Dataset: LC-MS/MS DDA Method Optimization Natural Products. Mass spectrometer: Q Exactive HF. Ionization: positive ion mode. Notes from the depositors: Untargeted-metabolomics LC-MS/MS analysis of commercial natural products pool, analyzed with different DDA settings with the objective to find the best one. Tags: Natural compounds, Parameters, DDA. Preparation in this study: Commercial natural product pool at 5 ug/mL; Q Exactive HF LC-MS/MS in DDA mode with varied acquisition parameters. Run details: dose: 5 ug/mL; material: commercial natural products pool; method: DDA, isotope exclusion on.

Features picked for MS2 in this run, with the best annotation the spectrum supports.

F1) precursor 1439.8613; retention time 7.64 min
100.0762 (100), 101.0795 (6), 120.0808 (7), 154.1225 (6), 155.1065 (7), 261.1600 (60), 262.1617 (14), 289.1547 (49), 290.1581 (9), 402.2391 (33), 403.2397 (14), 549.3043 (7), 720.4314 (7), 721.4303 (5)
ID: The ion is C80H115N10O14+.
Possible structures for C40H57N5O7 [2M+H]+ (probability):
  Carfilzomib, CC(C)CC(NC(=O)C(CCc1ccccc1)NC(=O)CN1CCOCC1)C(=O)NC(Cc1ccccc1)C(=O)NC(CC(C)C)C(=O)C1(C)CO1 0.30
  CCC(C)C(NC(=O)C(CCc1ccccc1)NC(=O)CN1CCOCC1)C(=O)NC(Cc1ccccc1)C(=O)NC(CC(C)C)C(=O)C1(C)CO1 0.05
  CCCCC(NC(=O)C(Cc1ccccc1)NC(=O)C(CC(C)C)NC(=O)C(CCc1ccccc1)NC(=O)CN1CCOCC1)C(=O)C1(C)CO1 0.04
  CCC(C)C(NC(=O)C(Cc1ccccc1)NC(=O)C(CC(C)C)NC(=O)C(CCc1ccccc1)NC(=O)CN1CCOCC1)C(=O)C1(C)CO1 0.03
  none of these 0.58
Fragment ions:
  m/z 100.0762 C5H10NO+
  m/z 120.0808 C8H10N+
  m/z 154.1225 C9H16NO+
  m/z 155.1065 C9H15O2+
  m/z 261.1600 C15H21N2O2+
  m/z 289.1547 C16H21N2O3+
  m/z 402.2391 C22H32N3O4+

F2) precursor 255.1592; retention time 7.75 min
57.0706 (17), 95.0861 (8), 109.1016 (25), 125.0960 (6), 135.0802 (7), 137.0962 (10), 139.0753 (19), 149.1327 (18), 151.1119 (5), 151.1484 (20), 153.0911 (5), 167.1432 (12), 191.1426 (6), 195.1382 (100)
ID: Likely formula C14H22O4 ([M+H]+, ion C14H23O4+).
Fragment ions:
  m/z 57.0706 C4H9+
  m/z 95.0861 C7H11+
  m/z 109.1016 C8H13+
  m/z 125.0960 C8H13O+
  m/z 135.0802 C9H11O+
  m/z 137.0962 C9H13O+
  m/z 139.0753 C8H11O2+
  m/z 149.1327 C11H17+
  m/z 151.1119 C10H15O+
  m/z 151.1484 C11H19+
  m/z 153.0911 C9H13O2+
  m/z 167.1432 C11H19O+
  m/z 191.1426 C13H19O+
  m/z 195.1382 C12H19O2+

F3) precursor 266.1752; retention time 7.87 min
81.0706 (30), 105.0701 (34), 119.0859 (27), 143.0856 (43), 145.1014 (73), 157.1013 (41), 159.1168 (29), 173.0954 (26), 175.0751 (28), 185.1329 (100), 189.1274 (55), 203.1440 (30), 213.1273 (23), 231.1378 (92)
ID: Likely formula C15H20O3 ([M+NH4]+, ion C15H24NO3+).
Possible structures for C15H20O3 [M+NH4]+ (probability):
  parthenolide, C=C1C(=O)OC2C1CCC(C)=CCCC1(C)OC21 0.26
  C=C1C(=O)OC2CC(C)C(CCC(C)=O)=CCC12 0.04
  none of these 0.70
Fragment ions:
  m/z 81.0706 C6H9+
  m/z 105.0701 C8H9+
  m/z 119.0859 C9H11+
  m/z 143.0856 C11H11+
  m/z 145.1014 C11H13+
  m/z 157.1013 C12H13+
  m/z 159.1168 C12H15+
  m/z 173.0954 C12H13O+
  m/z 185.1329 C14H17+
  m/z 189.1274 C13H17O+
  m/z 203.1440 C14H19O+
  m/z 213.1273 C15H17O+
  m/z 231.1378 C15H19O2+

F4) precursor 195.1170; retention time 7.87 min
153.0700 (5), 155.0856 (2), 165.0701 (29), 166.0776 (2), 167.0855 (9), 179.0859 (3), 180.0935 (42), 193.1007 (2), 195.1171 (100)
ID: The ion is C15H15+.
Fragment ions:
  m/z 153.0700 C12H9+
  m/z 155.0856 C12H11+
  m/z 165.0701 C13H9+
  m/z 167.0855 C13H11+
  m/z 179.0859 C14H11+
  m/z 180.0935 C14H12+•
  m/z 195.1171 precursor

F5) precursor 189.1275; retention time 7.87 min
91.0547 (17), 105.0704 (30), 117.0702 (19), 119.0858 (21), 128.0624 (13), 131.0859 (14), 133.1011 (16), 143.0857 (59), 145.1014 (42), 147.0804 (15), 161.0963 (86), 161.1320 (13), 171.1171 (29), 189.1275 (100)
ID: The ion is C13H17O+.
Fragment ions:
  m/z 91.0547 C7H7+
  m/z 105.0704 C8H9+
  m/z 117.0702 C9H9+
  m/z 119.0858 C9H11+
  m/z 128.0624 C10H8+•
  m/z 131.0859 C10H11+
  m/z 133.1011 C10H13+
  m/z 143.0857 C11H11+
  m/z 145.1014 C11H13+
  m/z 147.0804 C10H11O+
  m/z 161.0963 C11H13O+
  m/z 161.1320 C12H17+
  m/z 171.1171 C13H15+
  m/z 189.1275 precursor

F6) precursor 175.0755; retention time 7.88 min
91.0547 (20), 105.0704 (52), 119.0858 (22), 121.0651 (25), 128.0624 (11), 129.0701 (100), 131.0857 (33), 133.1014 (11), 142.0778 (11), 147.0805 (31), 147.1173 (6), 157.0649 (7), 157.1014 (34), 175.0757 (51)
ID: The ion is C11H11O2+.
Fragment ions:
  m/z 91.0547 C7H7+
  m/z 105.0704 C8H9+
  m/z 119.0858 C9H11+
  m/z 121.0651 C8H9O+
  m/z 128.0624 C10H8+•
  m/z 129.0701 C10H9+
  m/z 131.0857 C10H11+
  m/z 147.0805 C10H11O+
  m/z 157.0649 C11H9O+
  m/z 175.0757 precursor

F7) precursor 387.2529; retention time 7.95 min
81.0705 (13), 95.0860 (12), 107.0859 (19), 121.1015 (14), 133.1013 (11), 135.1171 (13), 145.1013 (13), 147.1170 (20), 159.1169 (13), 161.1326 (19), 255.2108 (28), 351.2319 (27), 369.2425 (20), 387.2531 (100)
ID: [M+H]+, C24H34O4, CC12CCC(O)CC1CCC1C2CCC2(C)C(c3ccc(=O)oc3)CCC12O, Bufalin [level 2].
Fragment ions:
  m/z 81.0705 C6H9+
  m/z 95.0860 C7H11+
  m/z 107.0859 C8H11+
  m/z 121.1015 C9H13+
  m/z 133.1013 C10H13+
  m/z 135.1171 C10H15+
  m/z 145.1013 C11H13+
  m/z 147.1170 C11H15+
  m/z 159.1169 C12H15+
  m/z 161.1326 C12H17+
  m/z 255.2108 C19H27+
  m/z 351.2319 C24H31O2+
  m/z 369.2425 C24H33O3+
  m/z 387.2531 precursor

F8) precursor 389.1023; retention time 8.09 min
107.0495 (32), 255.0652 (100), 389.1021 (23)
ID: Likely formula C23H16O6 ([M+H]+, ion C23H17O6+). Likely class: Isoflavonoids.
Fragment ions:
  m/z 107.0495 C7H7O+
  m/z 255.0652 C15H11O4+
  m/z 389.1021 precursor

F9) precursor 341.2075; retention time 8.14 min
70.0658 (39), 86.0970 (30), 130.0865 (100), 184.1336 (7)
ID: Likely formula C17H28N2O5 ([M+H]+, ion C17H29N2O5+). Likely class: Carboxylic acids and derivatives.
Fragment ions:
  m/z 70.0658 C4H8N+
  m/z 86.0970 C5H12N+
  m/z 130.0865 C6H12NO2+
  m/z 184.1336 C10H18NO2+

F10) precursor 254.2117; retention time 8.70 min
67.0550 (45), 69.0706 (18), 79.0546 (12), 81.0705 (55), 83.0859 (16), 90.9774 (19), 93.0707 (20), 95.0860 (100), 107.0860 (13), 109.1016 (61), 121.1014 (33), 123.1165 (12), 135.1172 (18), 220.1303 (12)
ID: The ion is C15H28NO2+.
Fragment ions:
  m/z 67.0550 C5H7+
  m/z 69.0706 C5H9+
  m/z 79.0546 C6H7+
  m/z 81.0705 C6H9+
  m/z 83.0859 C6H11+
  m/z 93.0707 C7H9+
  m/z 95.0860 C7H11+
  m/z 107.0860 C8H11+
  m/z 109.1016 C8H13+
  m/z 121.1014 C9H13+
  m/z 123.1165 C9H15+
  m/z 135.1172 C10H15+

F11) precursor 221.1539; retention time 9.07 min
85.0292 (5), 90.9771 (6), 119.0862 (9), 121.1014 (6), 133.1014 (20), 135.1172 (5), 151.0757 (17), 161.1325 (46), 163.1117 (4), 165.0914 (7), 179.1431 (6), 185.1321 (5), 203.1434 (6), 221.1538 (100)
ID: The ion is C14H21O2+.
Fragment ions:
  m/z 85.0292 C4H5O2+
  m/z 119.0862 C9H11+
  m/z 121.1014 C9H13+
  m/z 133.1014 C10H13+
  m/z 135.1172 C10H15+
  m/z 151.0757 C9H11O2+
  m/z 161.1325 C12H17+
  m/z 163.1117 C11H15O+
  m/z 165.0914 C10H13O2+
  m/z 179.1431 C12H19O+
  m/z 185.1321 C14H17+
  m/z 203.1434 C14H19O+
  m/z 221.1538 precursor

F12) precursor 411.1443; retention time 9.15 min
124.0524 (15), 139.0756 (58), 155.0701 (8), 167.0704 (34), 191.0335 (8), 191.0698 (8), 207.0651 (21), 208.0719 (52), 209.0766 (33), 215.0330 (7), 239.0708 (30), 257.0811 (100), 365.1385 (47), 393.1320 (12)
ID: Likely formula C23H22O7 ([M+H]+, ion C23H23O7+).
Possible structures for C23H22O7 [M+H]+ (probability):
  Tephrosin, COc1cc2c(cc1OC)C1(O)C(=O)c3ccc4c(c3OC1CO2)C=CC(C)(C)O4 0.28
  alpha-Toxicarol, COc1cc2c(cc1OC)C1C(=O)c3c(O)cc4c(c3OC1CO2)C=CC(C)(C)O4 0.12
  [IIN-based: Match], C=C(C)C1Cc2c(ccc3c2OC2COc4cc(OC)c(OC)cc4C2(O)C3=O)O1 0.09
  COc1cc2c(cc1OC)C1C(=O)c3ccc4c(c3OC1C(O)O2)C=CC(C)(C)O4 0.08
  Sarcolobine, COc1cc2c(cc1OC)C1(O)C(=O)c3ccc4c(c3OC1CO2)C1C(O4)C1(C)C 0.07
  none of these 0.36
Fragment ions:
  m/z 124.0524 C7H8O2+•
  m/z 139.0756 C8H11O2+
  m/z 155.0701 C8H11O3+
  m/z 167.0704 C9H11O3+
  m/z 191.0335 C10H7O4+
  m/z 191.0698 C11H11O3+
  m/z 207.0651 C11H11O4+
  m/z 239.0708 C15H11O3+
  m/z 257.0811 C15H13O4+
  m/z 365.1385 C22H21O5+

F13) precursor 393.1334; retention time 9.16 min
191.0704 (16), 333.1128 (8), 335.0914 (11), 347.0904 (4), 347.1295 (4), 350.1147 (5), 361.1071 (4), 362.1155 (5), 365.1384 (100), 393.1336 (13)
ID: Tephrosin, C23H22O7, [M+H-H2O]+, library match (level 2). SMILES COc1cc2c(cc1OC)C1(O)C(=O)c3ccc4c(c3OC1CO2)C=CC(C)(C)O4 Ambiguous: [IIN-based: Match] (C=C(C)C1Cc2c(ccc3c2OC2COc4cc(OC)c(OC)cc4C2(O)C3=O)O1) fits too.
Fragment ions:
  m/z 191.0704 C11H11O3+
  m/z 333.1128 C21H17O4+
  m/z 335.0914 C20H15O5+
  m/z 361.1071 C22H17O5+
  m/z 365.1384 C22H21O5+
  m/z 393.1336 precursor

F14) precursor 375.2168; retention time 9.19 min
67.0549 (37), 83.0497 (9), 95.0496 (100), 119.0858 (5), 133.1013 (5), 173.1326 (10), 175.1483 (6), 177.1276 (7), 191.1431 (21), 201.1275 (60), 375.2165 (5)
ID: The ion is C22H31O5+.
Fragment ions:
  m/z 67.0549 C5H7+
  m/z 83.0497 C5H7O+
  m/z 95.0496 C6H7O+
  m/z 119.0858 C9H11+
  m/z 133.1013 C10H13+
  m/z 173.1326 C13H17+
  m/z 175.1483 C13H19+
  m/z 177.1276 C12H17O+
  m/z 191.1431 C13H19O+
  m/z 201.1275 C14H17O+
  m/z 375.2165 precursor

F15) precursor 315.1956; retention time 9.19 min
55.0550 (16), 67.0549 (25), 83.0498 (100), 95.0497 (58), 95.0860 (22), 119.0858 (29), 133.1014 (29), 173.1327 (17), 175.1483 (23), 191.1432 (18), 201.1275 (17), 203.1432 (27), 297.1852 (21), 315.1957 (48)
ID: The ion is C20H27O3+.
Fragment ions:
  m/z 55.0550 C4H7+
  m/z 67.0549 C5H7+
  m/z 83.0498 C5H7O+
  m/z 95.0497 C6H7O+
  m/z 95.0860 C7H11+
  m/z 119.0858 C9H11+
  m/z 133.1014 C10H13+
  m/z 173.1327 C13H17+
  m/z 175.1483 C13H19+
  m/z 191.1432 C13H19O+
  m/z 201.1275 C14H17O+
  m/z 203.1432 C14H19O+
  m/z 297.1852 C20H25O2+
  m/z 315.1957 precursor

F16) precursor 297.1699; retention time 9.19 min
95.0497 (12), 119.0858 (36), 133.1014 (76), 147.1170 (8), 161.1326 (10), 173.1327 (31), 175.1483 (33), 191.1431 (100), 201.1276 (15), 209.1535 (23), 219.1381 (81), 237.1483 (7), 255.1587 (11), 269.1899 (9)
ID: The ion is C16H25O5+.
Fragment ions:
  m/z 95.0497 C6H7O+
  m/z 119.0858 C9H11+
  m/z 133.1014 C10H13+
  m/z 147.1170 C11H15+
  m/z 161.1326 C12H17+
  m/z 173.1327 C13H17+
  m/z 175.1483 C13H19+
  m/z 191.1431 C13H19O+
  m/z 201.1276 C14H17O+
  m/z 209.1535 C13H21O2+
  m/z 219.1381 C14H19O2+
  m/z 237.1483 C14H21O3+
  m/z 255.1587 C14H23O4+

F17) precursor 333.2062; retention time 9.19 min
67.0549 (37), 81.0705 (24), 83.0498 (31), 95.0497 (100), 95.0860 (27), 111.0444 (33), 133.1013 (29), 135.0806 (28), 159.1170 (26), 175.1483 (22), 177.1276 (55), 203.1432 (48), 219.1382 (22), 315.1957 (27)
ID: The ion is C20H29O4+.
Possible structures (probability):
  C=CC1(C)CC(=O)C2(O)C(C)(O1)C(O)C=C1C(C)(C)CCC(O)C12C as [M+H-H2O]+ 0.30
  Desacetylcolforsin, C=CC1(C)CC(=O)C2(O)C(C)(O1)C(O)C(O)C1C(C)(C)CCC(O)C12C as [M+H-2H2O]+ 0.07
  none of these 0.63
Fragment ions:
  m/z 67.0549 C5H7+
  m/z 81.0705 C6H9+
  m/z 83.0498 C5H7O+
  m/z 95.0497 C6H7O+
  m/z 95.0860 C7H11+
  m/z 111.0444 C6H7O2+
  m/z 133.1013 C10H13+
  m/z 135.0806 C9H11O+
  m/z 159.1170 C12H15+
  m/z 175.1483 C13H19+
  m/z 177.1276 C12H17O+
  m/z 203.1432 C14H19O+
  m/z 219.1382 C14H19O2+
  m/z 315.1957 C20H27O3+

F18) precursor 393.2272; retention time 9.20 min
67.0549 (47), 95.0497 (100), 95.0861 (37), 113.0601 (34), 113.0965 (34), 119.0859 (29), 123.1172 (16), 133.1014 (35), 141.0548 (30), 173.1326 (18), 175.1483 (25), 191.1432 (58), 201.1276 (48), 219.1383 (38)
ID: [M+H-H2O]+ of Forskolin (C22H34O7); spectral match. C=CC1(C)CC(=O)C2(O)C(C)(O1)C(OC(C)=O)C(O)C1C(C)(C)CCC(O)C12C.
Fragment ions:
  m/z 67.0549 C5H7+
  m/z 95.0497 C6H7O+
  m/z 95.0861 C7H11+
  m/z 113.0601 C6H9O2+
  m/z 113.0965 C7H13O+
  m/z 119.0859 C9H11+
  m/z 123.1172 C9H15+
  m/z 133.1014 C10H13+
  m/z 141.0548 C7H9O3+
  m/z 173.1326 C13H17+
  m/z 175.1483 C13H19+
  m/z 191.1432 C13H19O+
  m/z 201.1276 C14H17O+
  m/z 219.1383 C14H19O2+

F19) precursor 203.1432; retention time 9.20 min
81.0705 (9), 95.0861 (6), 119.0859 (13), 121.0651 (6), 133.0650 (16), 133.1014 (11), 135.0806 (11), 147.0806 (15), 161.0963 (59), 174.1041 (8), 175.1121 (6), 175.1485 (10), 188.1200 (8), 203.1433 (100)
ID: The ion is C14H19O+.
Fragment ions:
  m/z 81.0705 C6H9+
  m/z 95.0861 C7H11+
  m/z 119.0859 C9H11+
  m/z 121.0651 C8H9O+
  m/z 133.0650 C9H9O+
  m/z 133.1014 C10H13+
  m/z 135.0806 C9H11O+
  m/z 147.0806 C10H11O+
  m/z 161.0963 C11H13O+
  m/z 174.1041 C12H14O+•
  m/z 175.1121 C12H15O+
  m/z 175.1485 C13H19+
  m/z 188.1200 C13H16O+•
  m/z 203.1433 precursor

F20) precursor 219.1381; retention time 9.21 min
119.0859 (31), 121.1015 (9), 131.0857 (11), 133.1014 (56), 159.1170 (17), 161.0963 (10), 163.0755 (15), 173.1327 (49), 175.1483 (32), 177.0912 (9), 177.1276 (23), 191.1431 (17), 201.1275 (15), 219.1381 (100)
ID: The ion is C14H19O2+.
Fragment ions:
  m/z 119.0859 C9H11+
  m/z 121.1015 C9H13+
  m/z 131.0857 C10H11+
  m/z 133.1014 C10H13+
  m/z 159.1170 C12H15+
  m/z 161.0963 C11H13O+
  m/z 163.0755 C10H11O2+
  m/z 173.1327 C13H17+
  m/z 175.1483 C13H19+
  m/z 177.0912 C11H13O2+
  m/z 177.1276 C12H17O+
  m/z 191.1431 C13H19O+
  m/z 201.1275 C14H17O+
  m/z 219.1381 precursor

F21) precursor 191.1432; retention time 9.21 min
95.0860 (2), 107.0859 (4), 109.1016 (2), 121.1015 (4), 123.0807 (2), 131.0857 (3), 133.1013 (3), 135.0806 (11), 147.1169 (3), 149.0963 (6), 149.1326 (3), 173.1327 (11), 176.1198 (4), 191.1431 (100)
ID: The ion is C13H19O+.
Fragment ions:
  m/z 95.0860 C7H11+
  m/z 107.0859 C8H11+
  m/z 109.1016 C8H13+
  m/z 121.1015 C9H13+
  m/z 123.0807 C8H11O+
  m/z 131.0857 C10H11+
  m/z 133.1013 C10H13+
  m/z 135.0806 C9H11O+
  m/z 147.1169 C11H15+
  m/z 149.0963 C10H13O+
  m/z 149.1326 C11H17+
  m/z 173.1327 C13H17+
  m/z 176.1198 C12H16O+•
  m/z 191.1431 precursor

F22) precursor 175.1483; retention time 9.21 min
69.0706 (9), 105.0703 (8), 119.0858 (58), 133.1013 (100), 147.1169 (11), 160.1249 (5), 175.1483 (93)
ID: The ion is C13H19+.
Possible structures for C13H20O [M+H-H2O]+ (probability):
  2,5,5-trimethyl-1,3,6,7-tetrahydronaphthalen-2-ol, CC1(O)CC=C2C(=CCCC2(C)C)C1 0.12
  CC1=CC2=CC(O)CC(C)(C)C2CC1 (in silico) 0.03
  none of these 0.85
Fragment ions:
  m/z 69.0706 C5H9+
  m/z 105.0703 C8H9+
  m/z 119.0858 C9H11+
  m/z 133.1013 C10H13+
  m/z 147.1169 C11H15+
  m/z 175.1483 precursor

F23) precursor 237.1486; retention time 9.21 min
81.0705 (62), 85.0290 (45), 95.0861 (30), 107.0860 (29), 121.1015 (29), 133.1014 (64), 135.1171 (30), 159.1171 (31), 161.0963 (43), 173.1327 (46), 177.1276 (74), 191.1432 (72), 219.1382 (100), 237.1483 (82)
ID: Level 3: related to the [M+H-2H2O]+ ion of Dihydroartemisinin, CC1CCC2C(C)C(O)OC3OC4(C)CCC1C32OO4, with -C (-12.0000 Da). Ion formula C14H21O3+. Treat the relationship as a lead only.
Fragment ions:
  m/z 81.0705 C6H9+
  m/z 95.0861 C7H11+
  m/z 107.0860 C8H11+
  m/z 121.1015 C9H13+
  m/z 133.1014 C10H13+
  m/z 135.1171 C10H15+
  m/z 159.1171 C12H15+
  m/z 161.0963 C11H13O+
  m/z 173.1327 C13H17+
  m/z 177.1276 C12H17O+
  m/z 191.1432 C13H19O+
  m/z 219.1382 C14H19O2+
  m/z 237.1483 precursor

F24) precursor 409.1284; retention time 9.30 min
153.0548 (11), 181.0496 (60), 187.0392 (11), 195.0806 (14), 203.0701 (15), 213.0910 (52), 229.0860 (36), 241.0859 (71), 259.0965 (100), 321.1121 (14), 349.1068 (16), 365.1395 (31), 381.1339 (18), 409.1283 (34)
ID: The ion is C23H21O7+.
Fragment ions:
  m/z 153.0548 C8H9O3+
  m/z 181.0496 C9H9O4+
  m/z 187.0392 C11H7O3+
  m/z 195.0806 C14H11O+
  m/z 203.0701 C12H11O3+
  m/z 213.0910 C14H13O2+
  m/z 229.0860 C14H13O3+
  m/z 241.0859 C15H13O3+
  m/z 259.0965 C15H15O4+
  m/z 321.1121 C20H17O4+
  m/z 349.1068 C21H17O5+
  m/z 365.1395 C22H21O5+
  m/z 381.1339 C22H21O6+
  m/z 409.1283 precursor

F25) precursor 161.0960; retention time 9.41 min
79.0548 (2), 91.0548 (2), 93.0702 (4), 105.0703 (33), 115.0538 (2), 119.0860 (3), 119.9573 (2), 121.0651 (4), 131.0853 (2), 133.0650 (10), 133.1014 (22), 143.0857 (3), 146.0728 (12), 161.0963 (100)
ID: The ion is C11H13O+.
Possible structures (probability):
  2,8-dimethyl-3,4-dihydro-2H-chromen-4-ol, Cc1cccc2c1OC(C)CC2O as [M+H-H2O]+ 0.04
  2,6-dimethyl-2H-chromene, Cc1ccc2c(c1)C=CC(C)O2 as [M+H]+ 0.03
  2,7-dimethyl-2H-chromene, Cc1ccc2c(c1)OC(C)C=C2 as [M+H]+ 0.03
  Cc1ccc2c(c1)C(O)C(C)CO2 as [M+H-H2O]+ (in silico) 0.03
  none of these 0.87
Fragment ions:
  m/z 79.0548 C6H7+
  m/z 91.0548 C7H7+
  m/z 93.0702 C7H9+
  m/z 105.0703 C8H9+
  m/z 115.0538 C9H7+
  m/z 119.0860 C9H11+
  m/z 121.0651 C8H9O+
  m/z 131.0853 C10H11+
  m/z 133.0650 C9H9O+
  m/z 133.1014 C10H13+
  m/z 143.0857 C11H11+
  m/z 146.0728 C10H10O+•
  m/z 161.0963 precursor

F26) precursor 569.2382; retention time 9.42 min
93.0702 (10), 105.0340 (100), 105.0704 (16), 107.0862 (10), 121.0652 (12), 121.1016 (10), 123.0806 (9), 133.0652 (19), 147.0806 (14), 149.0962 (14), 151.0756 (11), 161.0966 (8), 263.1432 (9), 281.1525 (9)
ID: Level 3: related to the [M+H]+ ion of Baccatin III, CC(=O)OC1=C2C(C)C(O)CC(O)(C(OC(=O)c3ccccc3)C3C4(OC(C)=O)COC4CC(O)C3(C)C1=O)C2(C)C, with -H2O (-18.0106 Da). Ion formula C31H37O10+. The scaffold is a hypothesis.
Fragment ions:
  m/z 93.0702 C7H9+
  m/z 105.0340 C7H5O+
  m/z 105.0704 C8H9+
  m/z 107.0862 C8H11+
  m/z 121.0652 C8H9O+
  m/z 121.1016 C9H13+
  m/z 123.0806 C8H11O+
  m/z 133.0652 C9H9O+
  m/z 147.0806 C10H11O+
  m/z 149.0962 C10H13O+
  m/z 151.0756 C9H11O2+
  m/z 161.0966 C11H13O+
  m/z 263.1432 C19H19O+

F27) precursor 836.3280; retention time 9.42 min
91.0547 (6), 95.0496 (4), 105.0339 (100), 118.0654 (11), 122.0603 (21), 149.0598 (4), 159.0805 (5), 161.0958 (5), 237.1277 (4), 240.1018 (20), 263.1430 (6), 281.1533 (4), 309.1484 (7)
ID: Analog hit: Taxol | CC(=O)OC1=C2C(C)C(OC(=O)C(O)C(NC(=O)c3ccccc3)c3ccccc3)CC(O)(C(OC(=O)c3ccccc3)C3C4(OC(C)=O)COC4CC(O)C3(C)C1=O)C2(C)C | [M+H]+ | delta -18.0106 | -H2O. That gives C47H50NO13+. Reads as water lost: an anhydro form, or an in-source dehydration ion of the same compound. The link is tentative.
Fragment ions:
  m/z 91.0547 C7H7+
  m/z 95.0496 C6H7O+
  m/z 105.0339 C7H5O+
  m/z 118.0654 C8H8N+
  m/z 122.0603 C7H8NO+
  m/z 149.0598 C9H9O2+
  m/z 159.0805 C11H11O+
  m/z 161.0958 C11H13O+
  m/z 237.1277 C17H17O+
  m/z 240.1018 C15H14NO2+
  m/z 263.1430 C19H19O+
  m/z 281.1533 C19H21O2+
  m/z 309.1484 C20H21O3+

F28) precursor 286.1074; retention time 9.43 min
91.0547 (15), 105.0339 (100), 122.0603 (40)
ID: N-Benzoyl-(2R,3S)-3-phenylisoserine, C16H15NO4, [M+H]+, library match (level 2). SMILES O=C(NC(c1ccccc1)C(O)C(=O)O)c1ccccc1.
Fragment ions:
  m/z 91.0547 C7H7+ benzyl/tropylium
  m/z 105.0339 C7H5O+ benzoyl
  m/z 122.0603 C7H8NO+

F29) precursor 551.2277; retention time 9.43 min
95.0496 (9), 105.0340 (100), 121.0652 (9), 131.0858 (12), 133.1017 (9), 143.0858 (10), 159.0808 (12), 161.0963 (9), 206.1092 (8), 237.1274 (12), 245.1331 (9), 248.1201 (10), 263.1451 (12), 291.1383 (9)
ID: The ion is C31H35O9+.
Possible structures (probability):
  Baccatin III, CC(=O)OC1C(=O)C2(C)C(O)CC3OCC3(OC(C)=O)C2C(OC(=O)c2ccccc2)C2(O)CC(O)C(C)=C1C2(C)C as [M+H-2H2O]+ 0.30
  CC(=O)OC1C(=O)C2(C)C=CC3OCC3(OC(C)=O)C2C(OC(=O)c2ccccc2)C2(O)CC(O)C(C)=C1C2(C)C as [M+H-H2O]+ 0.07
  none of these 0.63
Fragment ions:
  m/z 95.0496 C6H7O+
  m/z 105.0340 C7H5O+
  m/z 121.0652 C8H9O+
  m/z 131.0858 C10H11+
  m/z 133.1017 C10H13+
  m/z 143.0858 C11H11+
  m/z 159.0808 C11H11O+
  m/z 161.0963 C11H13O+
  m/z 237.1274 C17H17O+
  m/z 245.1331 C19H17+
  m/z 291.1383 C20H19O2+

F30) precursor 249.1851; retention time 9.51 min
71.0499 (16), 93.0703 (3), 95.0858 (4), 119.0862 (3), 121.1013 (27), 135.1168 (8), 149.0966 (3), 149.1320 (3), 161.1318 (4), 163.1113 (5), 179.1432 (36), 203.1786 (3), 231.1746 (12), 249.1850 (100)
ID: Likely formula C16H24O2 ([M+H]+, ion C16H25O2+).
Fragment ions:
  m/z 71.0499 C4H7O+
  m/z 93.0703 C7H9+
  m/z 95.0858 C7H11+
  m/z 119.0862 C9H11+
  m/z 121.1013 C9H13+
  m/z 135.1168 C10H15+
  m/z 149.0966 C10H13O+
  m/z 149.1320 C11H17+
  m/z 161.1318 C12H17+
  m/z 163.1113 C11H15O+
  m/z 179.1432 C12H19O+
  m/z 231.1746 C16H23O+
  m/z 249.1850 precursor

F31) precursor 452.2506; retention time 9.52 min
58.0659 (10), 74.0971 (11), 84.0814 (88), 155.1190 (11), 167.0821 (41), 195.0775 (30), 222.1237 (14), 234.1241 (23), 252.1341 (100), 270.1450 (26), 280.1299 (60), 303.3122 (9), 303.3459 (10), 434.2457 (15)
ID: The ion is C21H34N5O6+.
Fragment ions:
  m/z 58.0659 C3H8N+
  m/z 74.0971 C4H12N+
  m/z 84.0814 C5H10N+
  m/z 155.1190 C8H15N2O+
  m/z 167.0821 C8H11N2O2+
  m/z 195.0775 C9H11N2O3+
  m/z 222.1237 C11H16N3O2+
  m/z 234.1241 C12H16N3O2+
  m/z 252.1341 C12H18N3O3+
  m/z 270.1450 C12H20N3O4+
  m/z 280.1299 C13H18N3O4+

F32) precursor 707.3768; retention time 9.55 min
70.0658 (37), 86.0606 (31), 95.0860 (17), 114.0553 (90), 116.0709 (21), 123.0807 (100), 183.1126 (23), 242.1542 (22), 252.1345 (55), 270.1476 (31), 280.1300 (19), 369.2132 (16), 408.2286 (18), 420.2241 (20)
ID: Likely formula C37H50N6O8 ([M+H]+, ion C37H51N6O8+).
Possible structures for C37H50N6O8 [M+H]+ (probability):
  CCCC=CC=CC(=O)NC(Cc1ccccc1)C(=O)NC1COC(=O)C2CCCN2C(=O)C(C)NC(=O)C(C)N(C)C(=O)C2CCCN2C1=O (in silico) 0.19
  none of these 0.81
Fragment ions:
  m/z 70.0658 C4H8N+
  m/z 86.0606 C4H8NO+
  m/z 95.0860 C7H11+
  m/z 114.0553 C5H8NO2+
  m/z 116.0709 C5H10NO2+
  m/z 123.0807 C8H11O+
  m/z 183.1126 C9H15N2O2+
  m/z 242.1542 C16H20NO+
  m/z 252.1345 C12H18N3O3+
  m/z 270.1476 C15H18N4O+•
  m/z 280.1300 C13H18N3O4+
  m/z 369.2132 C17H29N4O5+
  m/z 408.2286 C24H30N3O3+
  m/z 420.2241 C20H30N5O5+

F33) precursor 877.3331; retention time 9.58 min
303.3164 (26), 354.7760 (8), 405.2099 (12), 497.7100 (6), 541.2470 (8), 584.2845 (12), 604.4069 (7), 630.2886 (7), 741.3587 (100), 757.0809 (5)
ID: Unassigned.
